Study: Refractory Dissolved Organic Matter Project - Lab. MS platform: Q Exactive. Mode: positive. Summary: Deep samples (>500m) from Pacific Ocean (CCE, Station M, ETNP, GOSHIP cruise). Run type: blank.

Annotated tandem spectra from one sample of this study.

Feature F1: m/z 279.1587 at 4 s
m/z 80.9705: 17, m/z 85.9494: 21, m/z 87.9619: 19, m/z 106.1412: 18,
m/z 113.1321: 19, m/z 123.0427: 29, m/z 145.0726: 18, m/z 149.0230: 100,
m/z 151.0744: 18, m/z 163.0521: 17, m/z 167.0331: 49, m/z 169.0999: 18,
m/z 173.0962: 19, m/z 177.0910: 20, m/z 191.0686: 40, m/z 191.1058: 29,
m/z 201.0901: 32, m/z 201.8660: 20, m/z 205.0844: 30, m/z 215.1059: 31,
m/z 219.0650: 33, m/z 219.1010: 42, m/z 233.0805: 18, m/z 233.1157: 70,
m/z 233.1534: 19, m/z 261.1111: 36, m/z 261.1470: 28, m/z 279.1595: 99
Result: C16H23O4+; most likely C16H22O4 as [M+H]+. No structure assigned. (p = 0.93).
Structure candidates for C16H22O4 [M+H]+, most likely first: 4-octoxycarbonylbenzoic acid, CCCCCCCCOC(=O)c1ccc(C(=O)O)cc1 5%; Dibutyl terephthalate, CCCCOC(=O)c1ccc(C(=O)OCCCC)cc1 4%; Octyl hydrogen phthalate, CCCCCCCCOC(=O)c1ccccc1C(=O)O 3%; something else 88%

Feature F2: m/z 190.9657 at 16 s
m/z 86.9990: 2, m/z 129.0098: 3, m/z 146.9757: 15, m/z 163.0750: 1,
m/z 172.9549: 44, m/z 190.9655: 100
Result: C7H5Cl2O2+; most likely C7H4Cl2O2 as [M+H]+. No structure assigned. Class: Benzene and substituted derivatives. (p = 0.98).
Structure candidates for C7H4Cl2O2 [M+H]+, most likely first: 2,4-Dichlorobenzoic acid, O=C(O)c1ccc(Cl)cc1Cl 22%; 2,6-dichlorobenzoic acid, O=C(O)c1c(Cl)cccc1Cl 10%; 2,5-dichlorobenzoic acid, O=C(O)c1cc(Cl)ccc1Cl 9%; 3,4-dichlorobenzoic acid, O=C(O)c1ccc(Cl)c(Cl)c1 5%; 2,3-dichlorobenzoic acid, O=C(O)c1cccc(Cl)c1Cl 5%; something else 49%

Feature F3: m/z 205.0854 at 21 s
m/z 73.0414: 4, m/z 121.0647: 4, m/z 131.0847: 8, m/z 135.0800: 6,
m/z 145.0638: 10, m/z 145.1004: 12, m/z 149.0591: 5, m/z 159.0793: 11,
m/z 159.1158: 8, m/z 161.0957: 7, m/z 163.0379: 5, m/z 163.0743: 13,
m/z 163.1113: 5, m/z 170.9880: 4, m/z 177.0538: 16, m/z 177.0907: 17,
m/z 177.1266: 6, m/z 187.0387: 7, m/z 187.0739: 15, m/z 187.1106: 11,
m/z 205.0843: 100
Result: The ion is C12H13O3+. (p = 0.98)

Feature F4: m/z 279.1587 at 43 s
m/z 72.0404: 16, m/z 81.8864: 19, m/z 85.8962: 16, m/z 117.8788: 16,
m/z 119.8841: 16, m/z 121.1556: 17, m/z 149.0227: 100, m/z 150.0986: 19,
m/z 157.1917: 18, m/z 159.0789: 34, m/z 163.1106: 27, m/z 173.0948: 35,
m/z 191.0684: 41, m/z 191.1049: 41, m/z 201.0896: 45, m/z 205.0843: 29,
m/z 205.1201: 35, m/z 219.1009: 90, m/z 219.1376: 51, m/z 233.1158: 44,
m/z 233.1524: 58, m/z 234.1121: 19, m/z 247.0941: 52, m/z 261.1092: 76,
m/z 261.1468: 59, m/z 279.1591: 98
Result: The ion is C16H23O4+. (p = 1.00).
Structure candidates for C16H22O4 [M+H]+, most likely first: Dibutyl phthalate, CCCCOC(=O)c1ccccc1C(=O)OCCCC 10%; CC(C)c1cc2c(cc1CCCC(=O)O)OCCCO2 4%; CC1COc2ccc(CCC(C)CC(=O)O)cc2OC1 3%; something else 83%

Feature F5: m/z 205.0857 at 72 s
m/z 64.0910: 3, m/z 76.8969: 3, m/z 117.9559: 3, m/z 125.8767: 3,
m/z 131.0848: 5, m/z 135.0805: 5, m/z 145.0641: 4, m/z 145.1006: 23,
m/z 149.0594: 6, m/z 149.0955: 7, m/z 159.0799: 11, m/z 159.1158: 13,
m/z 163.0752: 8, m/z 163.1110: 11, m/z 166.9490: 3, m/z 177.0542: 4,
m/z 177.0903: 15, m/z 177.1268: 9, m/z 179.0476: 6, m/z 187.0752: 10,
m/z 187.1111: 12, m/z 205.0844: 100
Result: The ion is C12H13O3+. (p = 0.99)

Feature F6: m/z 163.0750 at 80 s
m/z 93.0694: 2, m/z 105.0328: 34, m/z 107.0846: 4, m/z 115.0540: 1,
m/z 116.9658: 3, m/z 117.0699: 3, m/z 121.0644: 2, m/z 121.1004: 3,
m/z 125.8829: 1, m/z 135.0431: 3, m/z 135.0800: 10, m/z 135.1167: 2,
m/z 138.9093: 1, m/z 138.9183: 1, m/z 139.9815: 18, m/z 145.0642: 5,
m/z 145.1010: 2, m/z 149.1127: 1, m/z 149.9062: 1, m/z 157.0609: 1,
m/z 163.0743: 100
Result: The ion is C10H11O2+. (p = 0.96).
Structure candidates for C10H10O2 [M+H]+, most likely first: Allyl benzoate, C=CCOC(=O)c1ccccc1 22%; Benzoylacetone, CC(=O)CC(=O)c1ccccc1 9%; something else 69%

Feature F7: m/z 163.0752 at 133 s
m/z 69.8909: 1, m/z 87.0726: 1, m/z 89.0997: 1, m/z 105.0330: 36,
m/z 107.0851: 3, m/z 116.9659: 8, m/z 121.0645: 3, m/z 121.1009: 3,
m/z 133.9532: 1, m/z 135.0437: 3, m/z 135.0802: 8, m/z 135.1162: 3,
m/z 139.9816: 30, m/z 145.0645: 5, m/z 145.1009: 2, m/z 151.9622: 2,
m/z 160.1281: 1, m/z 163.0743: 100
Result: The ion is C10H11O2+. (p = 0.96).
Structure candidates for C10H10O2 [M+H]+, most likely first: Allyl benzoate, C=CCOC(=O)c1ccccc1 22%; Benzoylacetone, CC(=O)CC(=O)c1ccccc1 9%; something else 69%

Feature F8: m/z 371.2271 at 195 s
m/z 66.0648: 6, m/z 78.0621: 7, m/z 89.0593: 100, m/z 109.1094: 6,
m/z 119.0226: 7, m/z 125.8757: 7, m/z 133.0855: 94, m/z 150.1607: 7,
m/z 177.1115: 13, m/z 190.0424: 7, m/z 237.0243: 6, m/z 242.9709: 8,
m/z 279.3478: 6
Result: The ion is C16H35O9+. This ion alone may not settle the call. (p = 0.92)

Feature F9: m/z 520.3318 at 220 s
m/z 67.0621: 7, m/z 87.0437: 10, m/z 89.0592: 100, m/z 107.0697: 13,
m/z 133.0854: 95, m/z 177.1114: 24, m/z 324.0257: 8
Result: C22H46O12, seen as [M+NH4]+; assigned to undecaethylene glycol, OCCOCCOCCOCCOCCOCCOCCOCCOCCOCCOCCO. Class: Organooxygen compounds. (p = 0.95).
Structure candidates for C22H46O12 [M+NH4]+, most likely first: undecaethylene glycol, OCCOCCOCCOCCOCCOCCOCCOCCOCCOCCOCCO 95%; something else 5%

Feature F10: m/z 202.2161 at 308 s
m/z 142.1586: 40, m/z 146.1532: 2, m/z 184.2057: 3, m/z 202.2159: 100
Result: C12H28NO+; most likely C12H27NO as [M+H]+. No structure assigned. (p = 0.87)

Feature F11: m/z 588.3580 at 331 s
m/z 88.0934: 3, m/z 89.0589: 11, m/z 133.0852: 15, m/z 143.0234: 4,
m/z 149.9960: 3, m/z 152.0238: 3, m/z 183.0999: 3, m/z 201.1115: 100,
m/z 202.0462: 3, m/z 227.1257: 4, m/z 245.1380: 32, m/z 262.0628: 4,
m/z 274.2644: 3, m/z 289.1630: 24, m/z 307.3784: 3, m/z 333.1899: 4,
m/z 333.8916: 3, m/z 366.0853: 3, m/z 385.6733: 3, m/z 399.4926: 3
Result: C26H54NO13+; most likely C26H50O13 as [M+NH4]+. No structure assigned. Class: Fatty Acyls. (p = 0.95).
Structure candidates for C26H50O13 [M+NH4]+, most likely first: O=C(CCCCCCC(=O)OCCOCCOCCOCCOCCO)OCCOCCOCCOCCO (in silico) 19%; something else 81%

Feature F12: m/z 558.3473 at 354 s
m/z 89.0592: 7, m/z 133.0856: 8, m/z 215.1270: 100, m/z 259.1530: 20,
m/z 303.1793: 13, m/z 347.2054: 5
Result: C25H52NO12+; most likely C25H48O12 as [M+NH4]+. No structure assigned. (p = 0.98).
Structure candidates for C25H48O12 [M+NH4]+, most likely first: O=C(O)CCCCCCCC(=O)OCCOCCOCCOCCOCCOCCOCCOCCO (in silico) 13%; O=C(CCCCCCCC(=O)OCCOCCOCCOCCO)OCCOCCOCCOCCO (in silico) 9%; something else 78%
